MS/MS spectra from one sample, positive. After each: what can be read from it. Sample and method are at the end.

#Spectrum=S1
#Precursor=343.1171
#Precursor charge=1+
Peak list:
• 105.0335 — 15 "C7H5O+",
• 147.0439 — 15 "C9H7O2+",
• 227.0702 — 18 "C14H11O3+",
• 237.0918 — 23 "C16H13O2+",
• 243.0656 — 26 "C14H11O4+",
• 245.0804 — 64 "C14H13O4+",
• 256.0733 — 9,
• 257.0807 — 91 "C15H13O4+",
• 258.0841 — 9,
• 261.0905 — 15 "C18H13O2+",
• 265.0853 — 58 "C17H13O3+",
• 279.1017 — 100 "C18H15O3+",
• 280.1044 — 16,
• 281.0797 — 35 "C17H13O4+",
• 283.0965 — 51 "C17H15O4+",
• 307.0958 — 69 "C19H15O4+",
• 325.1061 — 42 "C19H17O5+",
• 343.1168 — 25 "C19H19O6+ (precursor)"
END
Composition C19H19O6+; not identified further. It comes off at 7.4 min.

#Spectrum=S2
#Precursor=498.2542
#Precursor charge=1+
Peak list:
• 71.0489 — 19 "C4H7O+",
• 85.0282 — 25 "C4H5O2+",
• 95.0854 — 97 "C7H11+",
• 109.1010 — 22 "C8H13+",
• 111.0440 — 18 "C6H7O2+",
• 119.0860 — 4 "C9H11+",
• 129.0540 — 7 "C6H9O3+",
• 137.0960 — 69 "C9H13O+",
• 155.1064 — 100 "C9H15O2+",
• 173.1169 — 6 "C9H17O3+"
END
C21H40NO12+; most likely C21H36O12 as [M+NH4]+. No structure assigned. It comes off at 6.6 min.

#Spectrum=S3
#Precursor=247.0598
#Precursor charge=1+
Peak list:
• 59.0755 — 4,
• 97.0281 — 9 "C5H5O2+",
• 133.0652 — 24 "C9H9O+",
• 161.0596 — 73 "C10H9O2+",
• 162.0634 — 11,
• 163.0392 — 57 "C9H7O3+",
• 185.7996 — 6,
• 188.8168 — 6,
• 191.0698 — 10 "C11H11O3+",
• 205.0498 — 11 "C11H9O4+",
• 207.0358 — 7,
• 219.0646 — 48 "C12H11O4+",
• 220.8877 — 6,
• 247.0596 — 100 "C13H11O5+ (precursor)"
END
Ion formula probably C13H11O5+. It comes off at 7.1 min.

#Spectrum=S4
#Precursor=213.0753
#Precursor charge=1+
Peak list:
• 79.0541 — 13 "C6H7+",
• 107.0489 — 86 "C7H7O+",
• 124.0517 — 7,
• 125.0594 — 5 "C7H9O2+",
• 133.0282 — 4 "C8H5O2+",
• 135.0437 — 19 "C8H7O2+",
• 140.0465 — 9,
• 150.0310 — 4,
• 155.0696 — 9 "C8H11O3+",
• 163.0386 — 64 "C9H7O3+",
• 167.0699 — 74 "C9H11O3+",
• 168.0736 — 5,
• 180.0411 — 12 "C9H8O4+•",
• 195.0279 — 6,
• 195.0648 — 100 "C10H11O4+",
• 196.0683 — 6
END
C10H13O5+; most likely C10H12O5 as [M+H]+. No structure assigned. Class: Organooxygen compounds. It comes off at 7.0 min.

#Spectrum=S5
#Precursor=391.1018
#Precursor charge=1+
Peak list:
• 123.0439 — 51 "C7H7O2+",
• 139.0388 — 6 "C7H7O3+",
• 149.0232 — 100 "C8H5O3+",
• 151.0394 — 6 "C8H7O3+",
• 181.0501 — 6 "C9H9O4+",
• 195.0653 — 33 "C10H11O4+",
• 205.0501 — 13 "C11H9O4+",
• 221.0437 — 5 "C11H9O5+",
• 223.0590 — 18 "C11H11O5+",
• 251.0543 — 58 "C12H11O6+",
• 271.0959 — 10 "C16H15O4+",
• 299.0913 — 16 "C17H15O5+",
• 301.1076 — 12 "C17H17O5+",
• 327.0854 — 15 "C18H15O6+"
END
Composition C19H19O9+; not identified further. It comes off at 7.4 min.

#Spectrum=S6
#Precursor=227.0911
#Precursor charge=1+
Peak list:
• 73.0283 — 23 "C3H5O2+",
• 96.9605 — 5,
• 105.9346 — 8,
• 113.9633 — 5,
• 114.9561 — 15,
• 123.0439 — 14 "C7H7O2+",
• 128.9506 — 34,
• 135.9449 — 5,
• 140.0467 — 56 "C7H8O3+•",
• 145.9296 — 52,
• 145.9540 — 10,
• 155.0701 — 65 "C8H11O3+",
• 163.9400 — 47,
• 181.0494 — 100 "C9H9O4+",
• 181.0853 — 9 "C10H13O3+",
• 182.0528 — 10,
• 209.0807 — 28 "C11H13O4+",
• 227.0905 — 9 "C11H15O5+ (precursor)"
END
C11H15O5+; most likely C11H14O5 as [M+H]+. No structure assigned. Class: Organooxygen compounds. It comes off at 7.5 min.
Chance of each structure for C11H14O5 [M+H]+: 0.34 COc1cc(C(=O)CCO)cc(OC)c1O; 0.04 3-hydroxy-1-(3-hydroxy-4,5-dimethoxyphenyl)propan-1-one, COc1cc(C(=O)CCO)cc(O)c1OC; 0.62 not listed

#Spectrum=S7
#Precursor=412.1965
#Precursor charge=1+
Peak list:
• 137.0595 — 100 "C8H9O2+",
• 163.0750 — 32 "C10H11O2+",
• 175.0750 — 29 "C11H11O2+",
• 179.0694 — 14 "C10H11O3+",
• 189.0914 — 7 "C12H13O2+",
• 193.0857 — 16 "C11H13O3+",
• 205.0857 — 6 "C12H13O3+",
• 209.0806 — 5 "C11H13O4+",
• 217.0851 — 5 "C13H13O3+",
• 235.0962 — 23 "C13H15O4+",
• 271.0958 — 7,
• 311.1272 — 8 "C19H19O4+"
END
C20H30NO8+; most likely C20H26O8 as [M+NH4]+. No structure assigned. It comes off at 7.5 min.

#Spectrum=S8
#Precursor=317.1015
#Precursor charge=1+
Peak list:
• 100.8756 — 5,
• 101.8701 — 4,
• 102.8733 — 7,
• 103.8916 — 5,
• 104.9312 — 7,
• 105.9802 — 7,
• 107.0489 — 100 "C7H7O+",
• 108.1327 — 7,
• 119.0489 — 15 "C8H7O+",
• 135.0437 — 5 "C8H7O2+",
• 159.0433 — 5 "C10H7O2+",
• 179.0336 — 8 "C9H7O4+",
• 223.1276 — 4,
• 253.0858 — 6 "C16H13O3+"
END
Composition C17H17O6+; not identified further. It comes off at 7.4 min.

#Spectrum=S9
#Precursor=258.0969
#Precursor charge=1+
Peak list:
• 107.0490 — 100 "C7H7O+",
• 133.0646 — 18 "C9H9O+",
• 161.0594 — 95 "C10H9O2+",
• 177.0544 — 38 "C10H9O3+",
• 187.0385 — 4 "C11H7O3+",
• 195.0649 — 10 "C10H11O4+",
• 205.0492 — 74 "C11H9O4+"
END
C11H16NO6+; most likely C11H12O6 as [M+NH4]+. No structure assigned. It comes off at 7.1 min.
Chance of each structure for C11H12O6 [M+NH4]+: 0.33 Eucomic acid, O=C(O)CC(O)(Cc1ccc(O)cc1)C(=O)O; 0.67 not listed

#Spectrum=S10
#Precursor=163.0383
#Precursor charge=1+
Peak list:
• 55.0544 — 8,
• 57.0700 — 25,
• 73.0282 — 4,
• 79.0542 — 10 "C6H7+",
• 83.0851 — 5,
• 84.9595 — 58,
• 89.0598 — 43,
• 101.9647 — 4,
• 105.0335 — 100 "C7H5O+",
• 107.0491 — 74 "C7H7O+",
• 116.9519 — 9,
• 119.9752 — 6,
• 121.0647 — 49,
• 135.0436 — 55 "C8H7O2+",
• 145.0643 — 14,
• 163.0387 — 52 "C9H7O3+ (precursor)"
END
Composition C9H7O3+; not identified further. May be an in-source fragment. It comes off at 6.8 min.

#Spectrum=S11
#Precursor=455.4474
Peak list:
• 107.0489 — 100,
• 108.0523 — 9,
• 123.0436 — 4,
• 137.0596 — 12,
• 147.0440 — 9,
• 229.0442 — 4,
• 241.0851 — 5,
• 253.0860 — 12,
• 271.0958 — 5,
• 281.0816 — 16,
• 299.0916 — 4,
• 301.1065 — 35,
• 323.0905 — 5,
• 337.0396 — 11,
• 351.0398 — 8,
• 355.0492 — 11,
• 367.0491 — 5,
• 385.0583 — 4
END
Not annotated. It comes off at 7.4 min.

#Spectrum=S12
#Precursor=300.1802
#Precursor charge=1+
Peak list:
• 97.0284 — 17 "C5H5O2+",
• 121.0647 — 11 "C8H9O+",
• 135.0802 — 26 "C9H11O+",
• 151.0388 — 100 "C8H7O3+",
• 157.1009 — 11 "C12H13+",
• 161.0961 — 13 "C11H13O+",
• 165.0909 — 13 "C10H13O2+",
• 175.0752 — 22,
• 175.1120 — 13 "C12H15O+",
• 187.1117 — 13 "C13H15O+",
• 191.0700 — 17,
• 201.1272 — 14 "C14H17O+",
• 203.1066 — 15 "C13H15O2+",
• 211.1122 — 12 "C15H15O+",
• 217.1225 — 15 "C14H17O2+",
• 229.1219 — 15 "C15H17O2+",
• 247.1319 — 29 "C15H19O3+",
• 265.1423 — 33 "C15H21O4+"
END
C15H26NO5+; most likely C15H22O5 as [M+NH4]+. No structure assigned. It comes off at 7.5 min.

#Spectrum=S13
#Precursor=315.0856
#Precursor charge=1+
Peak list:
• 91.0541 — 76 "C7H7+",
• 92.0572 — 38,
• 107.0488 — 35 "C7H7O+",
• 123.0439 — 48 "C7H7O2+",
• 133.0292 — 7,
• 149.0229 — 14 "C8H5O3+",
• 149.0594 — 31 "C9H9O2+",
• 153.0544 — 96 "C8H9O3+",
• 177.9481 — 7,
• 199.0757 — 14 "C13H11O2+",
• 254.0572 — 10 "C15H10O4+•",
• 259.0961 — 58 "C15H15O4+",
• 272.0675 — 13 "C15H12O5+•",
• 282.0522 — 10 "C16H10O5+•",
• 287.0904 — 15 "C16H15O5+",
• 300.0619 — 25 "C16H12O6+•",
• 310.1908 — 7,
• 315.0850 — 100 "C17H15O6+ (precursor)"
END
C17H15O6+; most likely C17H14O6 as [M+H]+. No structure assigned. It comes off at 7.1 min.
Chance of each structure for C17H14O6 [M+H]+: 0.10 7-hydroxy-3-(3-hydroxy-2,4-dimethoxyphenyl)chromen-2-one, COc1ccc(-c2cc3ccc(O)cc3oc2=O)c(OC)c1O; 0.08 7-hydroxy-3-(2-hydroxy-4,5-dimethoxyphenyl)chromen-2-one, COc1cc(O)c(-c2cc3ccc(O)cc3oc2=O)cc1OC; 0.82 not listed

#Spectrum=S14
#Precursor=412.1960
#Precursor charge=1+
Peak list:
• 137.0595 — 100 "C8H9O2+",
• 138.0628 — 4,
• 175.0751 — 12 "C11H11O2+",
• 193.0856 — 28 "C11H13O3+",
• 271.0958 — 12
END
C20H30NO8+; most likely C20H26O8 as [M+NH4]+. No structure assigned. It comes off at 7.1 min.

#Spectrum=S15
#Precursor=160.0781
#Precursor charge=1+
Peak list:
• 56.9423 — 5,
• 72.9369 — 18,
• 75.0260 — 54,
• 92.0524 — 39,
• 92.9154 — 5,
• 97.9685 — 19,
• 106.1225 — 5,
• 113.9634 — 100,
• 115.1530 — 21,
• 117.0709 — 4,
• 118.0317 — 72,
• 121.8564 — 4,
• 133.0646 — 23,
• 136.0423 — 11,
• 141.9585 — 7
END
Unknown. It comes off at 7.3 min.

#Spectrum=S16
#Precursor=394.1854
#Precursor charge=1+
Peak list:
• 98.9616 — 5,
• 111.0996 — 5,
• 131.8687 — 5,
• 137.0594 — 100 "C8H9O2+",
• 155.0326 — 6,
• 193.0859 — 38 "C11H13O3+",
• 229.0210 — 8,
• 249.8292 — 8,
• 271.0955 — 20,
• 306.1583 — 10
END
Composition C20H28NO7+; not identified further. This ion alone may not settle the call. It comes off at 7.1 min.

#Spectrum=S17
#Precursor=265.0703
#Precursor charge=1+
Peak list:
• 97.0282 — 21 "C5H5O2+",
• 135.0802 — 7 "C9H11O+",
• 145.0281 — 6 "C9H5O2+",
• 147.0441 — 9 "C9H7O2+",
• 163.0383 — 7 "C9H7O3+",
• 175.0387 — 12 "C10H7O3+",
• 175.0753 — 8 "C11H11O2+",
• 177.0545 — 7 "C10H9O3+",
• 177.0906 — 13 "C11H13O2+",
• 181.0492 — 37 "C9H9O4+",
• 191.0695 — 7 "C11H11O3+",
• 201.0546 — 8 "C12H9O3+",
• 219.0643 — 23 "C12H11O4+",
• 247.0596 — 100 "C13H11O5+",
• 248.0632 — 7
END
Composition C13H13O6+; not identified further. It comes off at 7.5 min.

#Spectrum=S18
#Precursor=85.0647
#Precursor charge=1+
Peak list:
• 56.9650 — 4,
• 65.0386 — 23,
• 67.0543 — 100 "C5H7+",
• 68.0575 — 4,
• 85.0646 — 55 "C5H9O+ (precursor)"
END
C5H9O+; most likely C5H8O as [M+H]+. No structure assigned. It comes off at 7.2 min.
Chance of each structure for C5H8O [M+H]+: 0.42 Cyclopentanone, O=C1CCCC1; 0.58 not listed

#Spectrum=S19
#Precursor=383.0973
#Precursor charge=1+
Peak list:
• 79.0188 — 5,
• 104.0766 — 5,
• 107.0489 — 7 "C7H7O+",
• 137.0593 — 100 "C8H9O2+",
• 138.0626 — 8,
• 142.8229 — 5,
• 181.0863 — 27 "C10H13O3+",
• 217.0865 — 32 "C13H13O3+",
• 245.0793 — 54 "C14H13O4+",
• 291.0858 — 6 "C15H15O6+",
• 347.0759 — 9 "C17H15O8+"
END
C17H19O10+ fits the precursor and fragments; [M+H]+ of C17H18O10. Structure not assigned. It comes off at 7.2 min.

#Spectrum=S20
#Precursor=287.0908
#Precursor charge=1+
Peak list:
• 69.0697 — 4 "C5H9+",
• 107.0490 — 100 "C7H7O+",
• 119.0488 — 4 "C8H7O+",
• 119.0853 — 9 "C9H11+",
• 147.0443 — 5 "C9H7O2+",
• 153.0550 — 10 "C8H9O3+",
• 177.0017 — 10,
• 186.0054 — 19,
• 237.0295 — 18,
• 238.0309 — 4,
• 259.0959 — 4 "C15H15O4+"
END
Composition C16H15O5+; not identified further. It comes off at 7.4 min.

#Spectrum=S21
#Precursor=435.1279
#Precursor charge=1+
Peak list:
• 107.0490 — 38 "C7H7O+",
• 135.0437 — 7 "C8H7O2+",
• 223.0750 — 19 "C15H11O2+",
• 239.0699 — 90 "C15H11O3+",
• 240.0737 — 7,
• 241.0853 — 22 "C15H13O3+",
• 251.0700 — 22 "C16H11O3+",
• 265.0857 — 19 "C17H13O3+",
• 267.0650 — 9 "C16H11O4+",
• 269.0803 — 100 "C16H13O4+",
• 270.0847 — 9,
• 293.0804 — 53 "C18H13O4+",
• 297.0751 — 29 "C17H13O5+",
• 307.0948 — 6 "C19H15O4+",
• 321.0747 — 9 "C19H13O5+",
• 323.0905 — 29 "C19H15O5+",
• 335.0904 — 21 "C20H15O5+",
• 353.1006 — 15 "C20H17O6+"
END
Composition C21H23O10+; not identified further. It comes off at 6.6 min.

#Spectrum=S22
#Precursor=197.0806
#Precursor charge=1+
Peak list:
• 73.0282 — 17 "C3H5O2+",
• 81.0697 — 6 "C6H9+",
• 95.0852 — 12 "C7H11+",
• 109.0647 — 14 "C7H9O+",
• 113.9403 — 6,
• 113.9637 — 15,
• 125.0596 — 27 "C7H9O2+",
• 126.9550 — 10,
• 133.0283 — 30 "C8H5O2+",
• 137.0594 — 25 "C8H9O2+",
• 147.0438 — 100 "C9H7O2+",
• 151.0388 — 94 "C8H7O3+",
• 151.0753 — 40 "C9H11O2+",
• 164.0788 — 5,
• 165.0548 — 14 "C9H9O3+",
• 179.0345 — 5,
• 179.0698 — 50 "C10H11O3+",
• 197.0809 — 14 "C10H13O4+ (precursor)"
END
C10H13O4+; most likely C10H12O4 as [M+H]+. No structure assigned. It comes off at 7.5 min.
Chance of each structure for C10H12O4 [M+H]+: 0.49 beta-Hydroxypropiovanillone, COc1cc(C(=O)CCO)ccc1O; 0.10 2,4'-dihydroxy-3'-methoxypropiophenone, COc1cc(C(=O)C(C)O)ccc1O; 0.41 not listed

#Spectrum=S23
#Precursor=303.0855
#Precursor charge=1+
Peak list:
• 69.0699 — 8 "C5H9+",
• 107.0492 — 6 "C7H7O+",
• 111.1168 — 8,
• 123.0430 — 6 "C7H7O2+",
• 128.0479 — 4,
• 137.0595 — 100 "C8H9O2+",
• 151.0391 — 6 "C8H7O3+",
• 151.0750 — 9 "C9H11O2+",
• 181.1960 — 4,
• 225.0551 — 6 "C14H9O3+",
• 229.0863 — 6 "C14H13O3+",
• 243.0647 — 8 "C14H11O4+",
• 257.0798 — 52 "C15H13O4+",
• 285.0753 — 21 "C16H13O5+",
• 286.2199 — 8
END
C16H15O6+; most likely C16H14O6 as [M+H]+. No structure assigned. It comes off at 7.4 min.
Chance of each structure for C16H14O6 [M+H]+: 0.31 2,3',6-Trihydroxy-4'-methoxybenzylcoumaranone, COc1ccc(CC2(O)Oc3cc(O)ccc3C2=O)cc1O; 0.22 4'-Methoxy-2',3,7-trihydroxyisoflavanone, COc1ccc(C2(O)COc3cc(O)ccc3C2=O)c(O)c1; 0.05 COc1ccc(C2Oc3cccc(O)c3C(=O)C2O)cc1O; 0.03 ferreirin, COc1ccc(C2COc3cc(O)cc(O)c3C2=O)c(O)c1; 0.39 not listed

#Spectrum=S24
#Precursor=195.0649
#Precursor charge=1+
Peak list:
• 81.0334 — 18 "C5H5O+",
• 83.9296 — 14,
• 89.0595 — 25,
• 107.0490 — 67 "C7H7O+",
• 109.9588 — 20,
• 113.9402 — 18,
• 113.9635 — 23,
• 125.9642 — 14,
• 135.0441 — 21 "C8H7O2+",
• 137.0595 — 100 "C8H9O2+",
• 139.0753 — 30 "C8H11O2+",
• 154.9669 — 10,
• 163.0387 — 35 "C9H7O3+",
• 163.0752 — 63,
• 165.0542 — 19 "C9H9O3+",
• 167.0700 — 55 "C9H11O3+",
• 177.0908 — 30,
• 195.0650 — 63 "C10H11O4+ (precursor)"
END
Composition C10H11O4+; not identified further. It comes off at 6.7 min.

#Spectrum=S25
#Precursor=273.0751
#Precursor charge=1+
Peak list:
• 93.0334 — 5 "C6H5O+",
• 107.0490 — 12 "C7H7O+",
• 111.0440 — 26 "C6H7O2+",
• 123.0440 — 32 "C7H7O2+",
• 135.0439 — 86 "C8H7O2+",
• 137.0593 — 14 "C8H9O2+",
• 139.0389 — 46 "C7H7O3+",
• 149.0598 — 5 "C9H9O2+",
• 163.0394 — 11 "C9H7O3+",
• 213.0549 — 18 "C13H9O3+",
• 225.0547 — 4 "C14H9O3+",
• 227.0701 — 17 "C14H11O3+",
• 229.0494 — 100 "C13H9O4+",
• 230.0557 — 5,
• 243.0653 — 36 "C14H11O4+",
• 245.0797 — 9 "C14H13O4+",
• 255.0650 — 20 "C15H11O4+",
• 273.0755 — 32 "C15H13O5+ (precursor)"
END
Composition C15H13O5+; not identified further. It comes off at 7.3 min.

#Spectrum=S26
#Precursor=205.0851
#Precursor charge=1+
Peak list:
• 105.0697 — 5 "C8H9+",
• 133.0645 — 76 "C9H9O+",
• 134.0679 — 4,
• 149.0231 — 6 "C8H5O3+",
• 159.0439 — 7 "C10H7O2+",
• 161.0593 — 100 "C10H9O2+",
• 162.0617 — 7,
• 177.0543 — 9 "C10H9O3+",
• 187.0387 — 16
END
Composition C12H13O3+; not identified further. It comes off at 7.1 min.

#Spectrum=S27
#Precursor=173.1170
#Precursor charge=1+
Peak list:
• 67.0542 — 9 "C5H7+",
• 71.0491 — 4 "C4H7O+",
• 93.0698 — 10 "C7H9+",
• 95.0854 — 100 "C7H11+",
• 96.0887 — 6,
• 109.1010 — 26 "C8H13+",
• 113.0595 — 5,
• 119.0854 — 6 "C9H11+",
• 137.0959 — 21 "C9H13O+",
• 155.1064 — 7 "C9H15O2+"
END
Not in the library, but it fragments like gabapentin (NCC1(CC(=O)O)CCCCC1) offset by +0.9840 = +O -HN. 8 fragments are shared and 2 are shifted. That gives C9H16O3 ([M+H]+). The link is tentative. It comes off at 6.6 min.

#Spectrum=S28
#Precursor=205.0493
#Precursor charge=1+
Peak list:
• 105.0698 — 9 "C8H9+",
• 128.9503 — 6,
• 133.0646 — 96 "C9H9O+",
• 134.0684 — 5,
• 143.0493 — 5 "C10H7O+",
• 145.9297 — 9,
• 149.0231 — 25 "C8H5O3+",
• 151.0756 — 9,
• 159.0442 — 7 "C10H7O2+",
• 161.0594 — 100 "C10H9O2+",
• 162.0623 — 7,
• 163.9400 — 8,
• 175.0753 — 4,
• 177.0544 — 8 "C10H9O3+",
• 177.0900 — 6,
• 187.0389 — 18 "C11H7O3+",
• 205.0496 — 7 "C11H9O4+ (precursor)"
END
C11H9O4+; most likely C11H8O4 as [M+H]+. No structure assigned. It comes off at 7.2 min.

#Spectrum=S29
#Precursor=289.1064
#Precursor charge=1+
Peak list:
• 107.0488 — 12 "C7H7O+",
• 119.0856 — 28 "C9H11+",
• 133.0645 — 4 "C9H9O+",
• 135.0803 — 12 "C9H11O+",
• 177.0541 — 5 "C10H9O3+",
• 211.0745 — 10 "C14H11O2+",
• 223.0065 — 4,
• 225.0910 — 30 "C15H13O2+",
• 239.0704 — 14 "C15H11O3+",
• 240.0775 — 11 "C15H12O3+•",
• 243.0649 — 100 "C14H11O4+",
• 243.1008 — 8 "C15H15O3+",
• 244.0691 — 6,
• 253.0860 — 42 "C16H13O3+",
• 256.0724 — 68 "C15H12O4+•",
• 257.0778 — 4,
• 271.0963 — 99 "C16H15O4+",
• 272.0991 — 6
END
C16H17O5+; most likely C16H16O5 as [M+H]+. No structure assigned. It comes off at 7.0 min.

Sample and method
Listed for the study as a whole: Aspergillaceae sp., Meruliaceae sp.
Instrument: Q Exactive Plus
Preparation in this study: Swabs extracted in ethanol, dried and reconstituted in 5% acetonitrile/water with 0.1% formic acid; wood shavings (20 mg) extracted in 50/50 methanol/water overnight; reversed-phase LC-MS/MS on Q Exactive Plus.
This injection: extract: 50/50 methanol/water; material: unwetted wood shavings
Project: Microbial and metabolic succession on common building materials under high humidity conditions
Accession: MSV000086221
